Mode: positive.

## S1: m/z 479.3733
57.0704|37
69.0703|54 C5H9+
81.0701|149 C6H9+
95.0856|121 C7H11+
97.1014|35
104.1072|69
109.1015|82 C8H13+
123.1172|82 C9H15+
149.0964|77 C10H13O+
163.1119|64 C11H15O+
165.0914|999 C10H13O2+
166.0946|107
177.0915|78 C11H13O2+
191.1072|51 C12H15O2+
205.1228|123 C13H17O2+
387.2898|152
388.2935|61
425.3420|33
443.3522|37
444.3584|34
ID: Ion C29H51O5+, likely [M+H]+ of C29H50O5; structure open. Class: Prenol lipids. Retention time: 328 s.
Candidates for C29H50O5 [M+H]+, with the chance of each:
  0.30 Cc1c(C)c2c(c(C)c1O)CCC(C)(CCCC(C)CCCC(C)(O)CCC(O)C(C)(C)O)O2
  0.06 CCC(O)C(O)CCC(C)(O)CCCC(C)CCCC1(C)CCc2c(C)c(O)c(C)c(C)c2O1
  0.05 Cc1c(C)c2c(c(C)c1O)CCC(C)(CCCC(CO)CCCC(CO)CCCC(C)CO)O2
  0.59 other

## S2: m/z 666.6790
57.0704|208 C4H9+
60.0449|959 C2H6NO+
67.0546|335 C5H7+
69.0703|212 C5H9+
71.0859|183 C5H11+
81.0701|400 C6H9+
83.0857|253 C6H11+
95.0856|570 C7H11+
97.1013|247 C7H13+
109.1015|252 C8H13+
250.2531|246 C17H32N+
252.2691|626 C17H34N+
264.2689|359 C18H34N+
266.2851|187 C18H36N+
270.2795|999 C17H36NO+
271.2829|186
279.2878|183
284.2953|208 C18H38NO+
288.2896|189 C17H38NO2+
396.4204|571 C26H54NO+
648.6666|779 C43H86NO2+ (loss of H2O)
649.6701|443
ID: Ion C43H88NO3+, likely [M+H]+ of C43H87NO3; structure open. Retention time: 394 s.

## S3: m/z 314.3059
56.0500|63 C3H6N+
57.0704|137 C4H9+
60.0449|138 C2H6NO+
67.0547|53 C5H7+
69.0703|60 C5H9+
71.0859|66 C5H11+
81.0701|88 C6H9+
83.0857|76 C6H11+
95.0857|137 C7H11+
97.1013|51 C7H13+
109.1015|60 C8H13+
187.1124|247
254.2845|52 C17H36N+ (loss of C2H4O2)
255.2321|350 C16H31O2+ (loss of C3H9N)
256.2356|78
268.3001|108 C18H38N+ (loss of CH2O2)
269.1902|112
284.2950|410 C18H38NO+ (loss of CH2O)
285.2988|67
296.2951|280 C19H38NO+ (loss of H2O)
297.2982|66
314.3056|999 C19H40NO2+ (precursor)
ID: Ion formula C19H40NO2+; adduct and structure open. Retention time: 317 s.

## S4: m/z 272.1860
57.0704|33
95.0857|54 C7H11+
109.1015|89 C8H13+
137.0968|41 C9H13O+
139.0760|57 C8H11O2+
149.1329|66 C11H17+
151.1486|64 C11H19+
167.1430|56 C11H19O+
193.1597|44 C13H21O+ (loss of CH5NO3)
195.1388|999 C12H19O2+ (loss of C2H7NO2)
196.1422|153
255.1593|561 C14H23O4+ (loss of NH3)
256.1629|107
ID: Ion formula C14H26NO4+; adduct and structure open. Retention time: 249 s.

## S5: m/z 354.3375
55.0548|116 C4H7+
57.0704|166 C4H9+
59.0496|164 C3H7O+
67.0546|70 C5H7+
69.0703|214 C5H9+
71.0859|121 C5H11+
72.0811|497
81.0701|206 C6H9+
83.0858|252 C6H11+
85.1013|74 C6H13+
87.0442|94 C4H7O2+
90.0551|310
95.0857|239 C7H11+
97.1014|197 C7H13+
103.0756|999 C5H11O2+
104.0789|72
109.1015|75 C8H13+
111.1171|90 C8H15+
118.0866|397
121.1017|74 C9H13+
187.1124|107
315.1964|143
ID: Best ion formula, uncertain: C22H44NO2+. Retention time: 344 s.

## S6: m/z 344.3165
60.0449|999 C2H6NO+
67.0547|112 C5H7+
81.0702|49 C6H9+
85.0287|60 C4H5O2+
95.0857|41 C7H11+
277.1808|42
278.2845|75 C19H36N+ (loss of CH6O3)
308.2953|257 C20H38NO+ (loss of 2 H2O)
309.2986|61
326.3063|56 C20H40NO2+ (loss of H2O)
344.3166|205 C20H42NO3+ (precursor)
ID: Ion C20H42NO3+, likely [M+H]+ of C20H41NO3; structure open. Retention time: 297 s.

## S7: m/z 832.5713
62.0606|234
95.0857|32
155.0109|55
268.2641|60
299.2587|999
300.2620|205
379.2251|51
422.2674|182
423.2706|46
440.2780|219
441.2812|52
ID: No confident match or formula. Retention time: 296 s.

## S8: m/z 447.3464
69.0702|41 C5H9+
81.0700|58 C6H9+
95.0856|137 C7H11+
107.0857|122 C8H11+
109.1015|69 C8H13+
119.0860|64 C9H11+
121.1014|72 C9H13+
126.0225|45
133.0653|999 C9H9O+
134.0685|136
147.1175|49 C11H15+
149.1328|58 C11H17+
159.1170|55 C12H15+
183.1177|40
211.1487|69 C16H19+
279.1236|63
297.1333|306
353.2477|57
371.2574|42
413.3052|134 C27H41O3+ (loss of CH6O)
429.2968|63
430.3038|44
ID: Ion formula C28H47O4+; adduct and structure open. Retention time: 274 s.

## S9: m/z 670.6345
56.0500|69 C3H6N+
57.0704|114 C4H9+
60.0449|999 C2H6NO+
67.0546|74 C5H7+
69.0703|116 C5H9+
71.0859|90 C5H11+
81.0701|134 C6H9+
83.0857|93 C6H11+
86.0602|112 C4H8NO+
90.0372|71
95.0857|157 C7H11+
97.1013|104 C7H13+
109.1016|69 C8H13+
252.2688|116 C17H34N+
264.2688|579 C18H34N+
265.2530|145 C18H33O+
265.2724|117
282.2794|901 C18H36NO+
283.2827|207
300.2900|274 C18H38NO2+
652.6243|250 C41H82NO4+ (loss of H2O)
653.6279|147
ID: Ion formula C41H84NO5+; adduct and structure open. Class: Sphingolipids. Retention time: 450 s.

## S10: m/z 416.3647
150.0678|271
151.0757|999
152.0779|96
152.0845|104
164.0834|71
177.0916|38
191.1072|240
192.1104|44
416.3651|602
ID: Unassigned. Retention time: 401 s.

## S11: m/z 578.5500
71.0859|31
82.0653|45 C5H8N+
89.0599|37
95.0857|30
184.0739|45
266.2845|92 C18H36N+
278.2845|999 C19H36N+
279.2879|216
282.2791|33
296.2950|112 C19H38NO+
ID: Ion C37H72NO3+, likely [M+H]+ of C37H71NO3; structure open. Class: Sphingolipids. Retention time: 353 s.

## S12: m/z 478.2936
62.0605|290 C2H8NO+
67.0547|131 C5H7+
69.0703|122 C5H9+
81.0701|232 C6H9+
83.0858|82 C6H11+
86.0966|334 C5H12N+
93.0700|97 C7H9+
95.0857|270 C7H11+
97.1014|82 C7H13+
104.1072|999 C5H14NO+
107.0858|102 C8H11+
109.1015|140 C8H13+
121.1016|99 C9H13+
125.0003|206 C2H6O4P+
126.0224|122
135.1174|78 C10H15+
165.0913|173 C10H13O2+
181.0266|92 C5H10O5P+
184.0740|269 C5H15NO4P+
306.2794|87 C20H36NO+
337.2741|737 C21H37O3+
338.2776|193
ID: Ion formula C23H45NO7P+; adduct and structure open. Class: Glycerophospholipids. Retention time: 301 s.

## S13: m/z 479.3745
57.0704|984 C4H9+
69.0703|423 C5H9+
71.0859|967 C5H11+
81.0701|507 C6H9+
83.0858|363 C6H11+
85.1014|583 C6H13+
95.0857|526 C7H11+
97.1014|402 C7H13+
101.0600|426 C5H9O2+
107.0858|254 C8H11+
109.1015|417 C8H13+
111.1171|246 C8H15+
121.1016|295 C9H13+
123.1172|174 C9H15+
127.0758|999 C7H11O2+
129.0551|879 C6H9O3+
135.1173|220 C10H15+
149.1329|275 C11H17+
155.0706|171 C8H11O3+
163.1485|231 C12H19+
165.0914|192 C10H13O2+
333.3153|172 C23H41O+
ID: Best ion formula, uncertain: C29H51O5+. Another ion of the same compound would help confirm this. Retention time: 362 s.

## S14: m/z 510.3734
71.0859|35
81.0701|69 C6H9+
83.0857|45 C6H11+
86.0966|45 C5H12N+
95.0857|94 C7H11+
97.1014|35
104.1072|115 C5H14NO+
107.0858|41 C8H11+
109.1015|90 C8H13+
121.1016|37
123.1172|43 C9H15+
133.1017|38
135.1174|82 C10H15+
142.0269|999 C2H9NO4P+
147.1173|138 C11H15+
149.1328|42 C11H17+
161.1327|106 C12H17+
175.1486|59 C13H19+
184.0740|252 C5H15NO4P+
185.0774|59
369.3522|188 C27H45+
370.3554|63
ID: Ion formula C29H53NO4P+; adduct and structure open. Class: Steroids and steroid derivatives. Retention time: 301 s.

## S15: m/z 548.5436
56.0500|33
67.0546|30
81.0701|41 C6H9+
82.0653|98 C5H8N+
95.0856|45 C7H11+
165.0914|33
236.2375|54 C16H30N+
238.2529|35
250.2531|440 C17H32N+
251.2565|70
252.2689|84 C17H34N+
264.2688|999 C18H34N+
265.2722|206
268.2635|40
282.2793|118 C18H36NO+
292.3000|210 C20H38N+
293.3036|51
ID: ceramide; Cer 36:1;O2; C36H71NO3; [M+H-H2O]+. Only the total of carbons and double bonds is known. Retention time: 398 s.

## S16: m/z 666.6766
57.0704|192 C4H9+
60.0449|763 C2H6NO+
67.0546|242 C5H7+
69.0702|203 C5H9+
70.0655|148 C4H8N+
71.0859|150 C5H11+
81.0701|335 C6H9+
83.0857|217 C6H11+
95.0856|440 C7H11+
97.1014|208 C7H13+
109.1015|212 C8H13+
250.2531|193 C17H32N+
251.2565|200
252.2691|627 C17H34N+
264.2689|216 C18H34N+
270.2794|999 C17H36NO+
271.2828|175
284.2950|211 C18H38NO+
396.4202|468 C26H54NO+
397.4232|140
648.6672|723 C43H86NO2+ (loss of H2O)
649.6710|325
ID: Ion C43H88NO3+, likely [M+H]+ of C43H87NO3; structure open. Retention time: 370 s.

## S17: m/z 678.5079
86.0966|101 C5H12N+
125.0003|48 C2H6O4P+
184.0740|999 C5H15NO4P+
185.0774|50
250.2531|61 C17H32N+
264.2689|103 C18H34N+
292.3001|68 C20H38N+
ID: Lipid: PC 28:0 (C36H72NO8P, [M+H]+). Retention time: 436 s.

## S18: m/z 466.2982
81.0701|150 C6H9+
95.0857|189 C7H11+
104.1072|144 C5H14NO+
107.0859|99 C8H11+
109.1015|136 C8H13+
121.1016|160 C9H13+
126.0224|999 C2H8NO3S+
135.1173|177 C10H15+
147.1172|85 C11H15+
149.1328|142 C11H17+
159.1170|83 C12H15+
161.1326|86 C12H17+
163.1484|80 C12H19+
177.1278|86 C12H17O+
184.0740|326 C9H12O4+•
213.1644|76 C16H21+
323.2737|180 C24H35+
341.2843|218 C24H37O+
343.1657|82
344.1724|91
413.3057|111
466.2989|345 C26H44NO4S+ (precursor)
ID: Formula only (level 4): ion C26H44NO4S+; adduct uncertain. Retention time: 269 s.

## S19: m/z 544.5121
82.0653|48 C5H8N+
95.0856|32
252.2689|91 C17H34N+
262.2533|45 C18H32N+
264.2689|999 C18H34N+
265.2723|192
282.2793|109 C18H36NO+
ID: Lipid: Cer 18:1;O2/18:2 (C36H67NO3, [M+H-H2O]+). Double-bond positions are not determined. Retention time: 415 s.

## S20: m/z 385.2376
81.0701|58 C6H9+
95.0857|100 C7H11+
107.0857|67 C8H11+
119.0859|64 C9H11+
121.1016|60 C9H13+
131.0860|58 C10H11+
145.1016|74 C11H13+
147.1172|69 C11H15+
155.0857|53 C12H11+
159.1169|63 C12H15+
169.1015|54 C13H13+
173.0966|95 C12H13O+
184.1336|71
216.1144|69 C14H16O2+•
266.1663|57 C19H22O+•
323.2003|67 C22H27O2+ (loss of C2H6O2)
343.1518|55
367.2274|221 C24H31O3+ (loss of H2O)
367.3007|69
368.2318|83
369.2435|123
385.2376|999 C24H33O4+ (precursor)
ID: Ion formula C24H33O4+; adduct and structure open. Retention time: 250 s.

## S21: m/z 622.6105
57.0704|41 C4H9+
60.0449|42 C2H6NO+
69.0702|47 C5H9+
81.0701|41 C6H9+
82.0653|92 C5H8N+
83.0857|45 C6H11+
95.0856|45 C7H11+
97.1013|38
224.2375|47 C15H30N+
236.2375|590 C16H30N+
237.2409|101
250.2531|216 C17H32N+
251.2565|44
252.2690|95 C17H34N+
254.2481|62 C16H32NO+
264.2688|999 C18H34N+
265.2722|192
268.3000|317 C18H38N+
269.3035|56
282.2794|123 C18H36NO+
292.3000|50 C20H38N+
354.3733|71 C23H48NO+
ID: Ion C40H80NO3+, likely [M+H]+ of C40H79NO3; structure open. Class: Sphingolipids. Retention time: 446 s.

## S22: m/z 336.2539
81.0701|60 C6H9+
95.0857|148 C7H11+
109.1014|68 C8H13+
121.1016|70 C9H13+
123.1174|58 C9H15+
124.0761|59
149.0965|56 C10H13O+
167.1070|61 C10H15O2+
180.1024|999 C10H14NO2+
181.1053|62
182.0819|52 C9H12NO3+
232.9290|71
240.0544|59
244.1168|239
255.2109|66 C19H27+ (loss of CH7NO3)
273.2218|239 C19H29O+ (loss of CH5NO2)
301.2169|214 C20H29O2+ (loss of H2O + NH3)
303.1710|138
304.1371|144
319.2265|220 C20H31O3+ (loss of NH3)
319.2431|65
329.1172|53
ID: Ion formula C20H34NO3+; adduct and structure open. Retention time: 264 s.

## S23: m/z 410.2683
57.0704|358 C4H9+
67.0546|45 C5H7+
69.0703|79 C5H9+
71.0859|308 C5H11+
81.0701|136 C6H9+
83.0857|124 C6H11+
85.1014|189 C6H13+
86.0966|394
95.0856|211 C7H11+
97.1013|65 C7H13+
98.9843|134 H4O4P+
109.1015|112 C8H13+
123.1172|76 C9H15+
126.0918|47
132.1024|263
137.1332|41 C10H17+
151.0756|60 C9H11O2+
155.0107|999 C3H8O5P+
165.0913|54 C10H13O2+
177.0916|38
239.2370|90 C16H31O+
393.2401|94 C19H38O6P+ (loss of NH3)
ID: Ion formula C19H41NO6P+; adduct and structure open. Class: Glycerophospholipids. Retention time: 346 s.

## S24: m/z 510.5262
55.0548|34
57.0704|76 C4H9+
69.0702|78 C5H9+
71.0858|64 C5H11+
81.0700|42 C6H9+
83.0857|98 C6H11+
85.1012|51 C6H13+
95.0857|44 C7H11+
97.1013|74 C7H13+
111.1172|31
254.2844|999 C17H36N+
255.2878|175
256.2637|70 C16H34NO+
272.2949|164 C17H38NO+
492.5135|203 C33H66NO+ (loss of H2O)
493.5175|97
510.5272|59 C33H68NO2+ (precursor)
ID: Ion C33H68NO2+; neutral C33H67NO2, RDBE 1; structure open. Retention time: 399 s.

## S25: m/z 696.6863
57.0704|175 C4H9+
60.0449|999 C2H6NO+
67.0546|107 C5H7+
69.0703|114 C5H9+
71.0859|123 C5H11+
81.0701|175 C6H9+
83.0857|108 C6H11+
95.0856|205 C7H11+
97.1015|98 C7H13+
109.1015|99 C8H13+
264.2688|134 C18H34N+
265.2723|88
282.2799|131 C18H36NO+
284.2952|95 C18H38NO+
292.3003|435 C20H38N+
293.3036|185
300.2897|79 C18H38NO2+
310.3109|386 C20H40NO+
328.3213|211 C20H42NO2+
368.3896|87 C24H50NO+
678.6782|286 C44H88NO3+ (loss of H2O)
679.6810|137
ID: Ion C44H90NO4+, likely [M+H]+ of C44H89NO4; structure open. Class: Sphingolipids. Retention time: 446 s.

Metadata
Source: Mus musculus
Mass spectrometer: Q-Exactive
Sample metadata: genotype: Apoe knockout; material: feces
Dataset: ApoEKO IHC mousegut
